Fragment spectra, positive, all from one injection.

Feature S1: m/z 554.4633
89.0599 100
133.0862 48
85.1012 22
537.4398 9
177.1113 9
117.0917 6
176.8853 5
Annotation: Fragments: 117.0917 C6H13O2+, 85.1012 C6H13+. Ion C29H64NO8+, likely [M+NH4]+ of C29H60O8; structure open. Likely class: Organooxygen compounds. Eluted at 5.8 min.
Chance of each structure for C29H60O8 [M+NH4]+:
  0.48 CCCCCCCCCCCCCCCOCCOCCOCCOCCOCCOCCOCCO
  0.52 something else

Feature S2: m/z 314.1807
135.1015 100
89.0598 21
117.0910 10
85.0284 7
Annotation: Fragment formulas: 135.1015 C6H15O3+, 117.0910 C6H13O2+, 89.0598 C4H9O2+, 85.0284 C4H5O2+. Ion C12H28NO8+, likely [M+NH4]+ of C12H24O8; structure open. Eluted at 0.6 min.
Chance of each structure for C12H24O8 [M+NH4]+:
  0.18 CCOCCOCCOC1OC(CO)C(O)C(O)C1O (in silico)
  0.82 something else

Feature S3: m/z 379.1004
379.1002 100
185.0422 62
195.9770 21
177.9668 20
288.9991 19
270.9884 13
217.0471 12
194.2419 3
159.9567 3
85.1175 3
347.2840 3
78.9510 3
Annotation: Peaks explained: 217.0471 C10H10NaO4+, 185.0422 C6H10NaO5+. Ion C16H20NaO9+, likely [M+Na]+ of C16H20O9; structure open. Eluted at 1.9 min.
Chance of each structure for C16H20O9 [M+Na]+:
  0.13 Feruloyl Hexoside, COc1cc(C=CC(=O)OC2OC(CO)C(O)C(O)C2O)ccc1O
  0.09 COc1cc(C=CC(=O)O)ccc1OC1OC(CO)C(O)C(O)C1O
  0.04 COc1ccc(C=CC(=O)OC2OC(CO)C(O)C(O)C2O)cc1O
  0.04 COc1ccc(C=CC(=O)O)cc1OC1OC(CO)C(O)C(O)C1O
  0.70 something else

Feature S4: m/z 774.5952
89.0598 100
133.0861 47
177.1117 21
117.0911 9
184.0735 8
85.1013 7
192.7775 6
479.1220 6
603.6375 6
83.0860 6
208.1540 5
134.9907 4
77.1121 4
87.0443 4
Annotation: Assigned ions: 177.1117 C8H17O4+, 133.0861 C6H13O3+, 117.0911 C6H13O2+, 89.0598 C4H9O2+, 85.1013 C6H13+, 83.0860 C6H11+. Ion C39H84NO13+, likely [M+NH4]+ of C39H80O13; structure open. Eluted at 5.8 min.
Chance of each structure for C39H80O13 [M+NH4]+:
  0.49 CCCCCCCCCCCCCCCOCCOCCOCCOCCOCCOCCOCCOCCOCCOCCOCCOCCO
  0.51 something else

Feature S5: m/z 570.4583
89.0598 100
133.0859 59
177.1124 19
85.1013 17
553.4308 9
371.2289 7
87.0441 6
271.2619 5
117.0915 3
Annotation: Fragments: 133.0859 C6H13O3+, 89.0598 C4H9O2+. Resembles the [M+NH4]+ spectrum of Polidocanol (CCCCCCCCCCCCOCCOCCOCCOCCOCCOCCOCCOCCOCCO, m/z 600.4681); the precursor differs by -CH2O. Ion C29H64NO9+, neutral C29H60O9. The formula is firmer than the structure. Eluted at 5.6 min.

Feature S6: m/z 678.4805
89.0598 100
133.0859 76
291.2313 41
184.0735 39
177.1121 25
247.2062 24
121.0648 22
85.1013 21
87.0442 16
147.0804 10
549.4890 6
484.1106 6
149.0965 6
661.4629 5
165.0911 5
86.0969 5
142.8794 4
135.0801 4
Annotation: Fragments: 133.0859 C6H13O3+, 89.0598 C4H9O2+. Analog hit: Nonoxynol-9 | CCCCCCCCCc1ccc(OCCOCCOCCOCCOCCOCCOCCOCCOCCO)cc1 | [M+NH4]+ | delta +44.0262 | +C2H4O. Formula C35H64O11, [M+NH4]+. The scaffold is a hypothesis. Eluted at 5.4 min.

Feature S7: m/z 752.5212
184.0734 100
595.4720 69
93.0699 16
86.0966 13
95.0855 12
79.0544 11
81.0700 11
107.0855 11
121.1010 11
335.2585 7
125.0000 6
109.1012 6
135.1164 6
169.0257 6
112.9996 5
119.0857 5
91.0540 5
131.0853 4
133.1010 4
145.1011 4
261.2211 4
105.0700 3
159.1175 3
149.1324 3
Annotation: PC 34:5, C42H74NO8P, [M+H]+; phosphatidylcholine by its class-specific fragments. Eluted at 5.6 min.

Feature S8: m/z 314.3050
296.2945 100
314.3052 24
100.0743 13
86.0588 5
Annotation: Ion C19H40NO2+, likely [M+H]+ of C19H39NO2; structure open. Eluted at 5.2 min.

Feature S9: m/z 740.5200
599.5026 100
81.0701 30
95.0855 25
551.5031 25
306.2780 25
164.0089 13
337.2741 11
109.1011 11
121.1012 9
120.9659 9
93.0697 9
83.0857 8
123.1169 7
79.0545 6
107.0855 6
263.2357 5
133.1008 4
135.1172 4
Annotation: Peaks explained: 599.5026 C39H67O4+, 551.5031 C35H67O4+, 95.0855 C7H11+, 81.0701 C6H9+. Fragments are those of a phosphatidylethanolamine. Mass fits PE 36:4, C41H74NO8P, as [M+H]+. Eluted at 7.7 min.

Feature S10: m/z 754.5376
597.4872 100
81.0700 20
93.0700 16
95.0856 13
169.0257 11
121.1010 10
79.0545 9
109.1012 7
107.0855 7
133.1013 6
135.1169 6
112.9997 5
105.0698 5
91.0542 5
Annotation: Composition C40H78NNaO8P+; not identified further. Another ion of the same compound would help confirm this. Eluted at 5.8 min.

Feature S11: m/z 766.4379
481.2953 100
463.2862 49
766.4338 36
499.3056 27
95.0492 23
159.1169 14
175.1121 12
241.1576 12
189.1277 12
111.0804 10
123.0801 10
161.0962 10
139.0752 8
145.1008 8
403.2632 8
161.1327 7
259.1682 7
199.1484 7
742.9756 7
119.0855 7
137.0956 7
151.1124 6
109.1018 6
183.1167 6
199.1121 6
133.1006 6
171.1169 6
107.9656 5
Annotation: Peaks explained: 499.3056 C30H43O6+, 481.2953 C30H41O5+. Ion C40H64NO13+, likely [M+NH4]+ of C40H60O13; structure open. Eluted at 3.7 min.

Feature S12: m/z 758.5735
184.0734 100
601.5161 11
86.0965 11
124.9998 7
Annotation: Fragment formulas: 184.0734 C5H15NO4P+, 86.0965 C5H12N+. PC 34:2, C42H80NO8P, [M+H]+; phosphatidylcholine by its class-specific fragments. Eluted at 6.9 min.

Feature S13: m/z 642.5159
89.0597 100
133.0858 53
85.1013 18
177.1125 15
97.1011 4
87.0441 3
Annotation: Fragment formulas: 177.1125 C8H17O4+, 133.0858 C6H13O3+, 97.1011 C7H13+, 89.0597 C4H9O2+, 85.1013 C6H13+. Ion C33H72NO10+, likely [M+NH4]+ of C33H68O10; structure open. Likely class: Organooxygen compounds. Eluted at 5.8 min.
Chance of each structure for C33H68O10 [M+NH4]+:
  0.51 CCCCCCCCCCCCCCCOCCOCCOCCOCCOCCOCCOCCOCCOCCO
  0.49 something else

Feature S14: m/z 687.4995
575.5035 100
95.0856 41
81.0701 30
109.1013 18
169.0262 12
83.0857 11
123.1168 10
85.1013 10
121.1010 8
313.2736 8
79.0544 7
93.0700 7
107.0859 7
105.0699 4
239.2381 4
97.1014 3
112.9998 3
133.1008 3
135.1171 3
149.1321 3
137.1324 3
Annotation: Fragments: 575.5035 C37H67O4+, 95.0856 C7H11+. Ion C38H72O8P+, likely [M+H]+ of C38H71O8P; structure open. Eluted at 5.3 min.
Chance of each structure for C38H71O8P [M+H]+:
  0.30 CCCCCC=CCC=CCCCCCCCC(=O)OC(COC(=O)CCCCCCCCCCCCCCC)COP(=O)(O)OC
  0.05 CCCCCC=CCC=CCCCCCCCC(=O)OCC(COP(=O)(O)OC)OC(=O)CCCCCCCCCCCCCCC (in silico)
  0.65 something else

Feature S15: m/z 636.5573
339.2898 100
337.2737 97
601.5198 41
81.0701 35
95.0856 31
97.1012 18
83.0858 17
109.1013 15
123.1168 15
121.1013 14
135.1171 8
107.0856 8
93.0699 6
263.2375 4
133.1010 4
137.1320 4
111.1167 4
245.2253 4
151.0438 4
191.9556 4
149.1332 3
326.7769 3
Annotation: Main product ions: 601.5198 C39H69O4+, 339.2898 C21H39O3+, 337.2737 C21H37O3+, 81.0701 C6H9+. DG 18:1_18:2, C39H70O5, [M+NH4]+; diacylglycerol by its class-specific fragments. Eluted at 6.4 min.

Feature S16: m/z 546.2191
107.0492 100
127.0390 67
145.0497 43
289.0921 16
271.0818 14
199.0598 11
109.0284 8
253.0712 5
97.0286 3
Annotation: Main product ions: 289.0921 C12H17O8+, 271.0818 C12H15O7+, 199.0598 C9H11O5+, 145.0497 C6H9O4+, 127.0390 C6H7O3+, 107.0492 C7H7O+. Ion C24H36NO13+, likely [M+NH4]+ of C24H32O13; structure open. Eluted at 2.4 min.

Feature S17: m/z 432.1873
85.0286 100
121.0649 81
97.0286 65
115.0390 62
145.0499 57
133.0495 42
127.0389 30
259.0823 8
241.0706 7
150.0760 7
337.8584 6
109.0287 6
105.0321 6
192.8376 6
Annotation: Main product ions: 121.0649 C8H9O+, 85.0286 C4H5O2+. Ion C19H30NO10+, likely [M+NH4]+ of C19H26O10; structure open. Eluted at 2.3 min.
Chance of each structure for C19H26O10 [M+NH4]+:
  0.18 Ptelatoside A, C=Cc1ccc(OC2OC(COC3OCC(O)C(O)C3O)C(O)C(O)C2O)cc1
  0.10 C=Cc1ccc(OC2OC(COC3OCC(O)(CO)C3O)C(O)C(O)C2O)cc1
  0.72 something else

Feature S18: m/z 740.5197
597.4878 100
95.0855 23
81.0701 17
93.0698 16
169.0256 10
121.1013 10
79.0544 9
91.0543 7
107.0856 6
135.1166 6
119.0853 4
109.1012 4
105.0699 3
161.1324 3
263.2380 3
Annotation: Composition C39H76NNaO8P+; not identified further. Another ion of the same compound would help confirm this. Eluted at 5.8 min.

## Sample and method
Source: Cucumis melo
MS platform: Q Exactive
Treatment: Pseudomonas 1606 plus Bacillus FZB42
Material: root, end section
Time: 5 days
Title: bacterized roots
Keywords: Bacterized melon roots
Repository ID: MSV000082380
